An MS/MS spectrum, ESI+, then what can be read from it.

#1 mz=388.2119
strong (>30%): 81.070 [C6H9+] 95.086 [C7H11+] 109.102 [C8H13+] 144.066 [C6H10NO3+] 152.071 [C8H10NO2+] 159.116 [C12H15+] 163.148 [C12H19+] 173.133 [C13H17+] 180.066 [C9H10NO3+] 199.148 [C15H19+] 290.949 298.180 [C19H24NO2+ loss of C3H6O3] 324.195 342.206 [C21H28NO3+ loss of CH2O2]
ID: Likely formula C22H29NO5 ([M+H]+, ion C22H30NO5+). Confidence 0.73. tR 0.2 min.

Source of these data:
Sample origin: Alternaria
Acquired on: Q Exactive
Extract: ethyl acetate
Time: 3 weeks
Method: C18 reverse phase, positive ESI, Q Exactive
Material: fungal culture extract
Title: Chemical and Genetic Fungal Diversity
MassIVE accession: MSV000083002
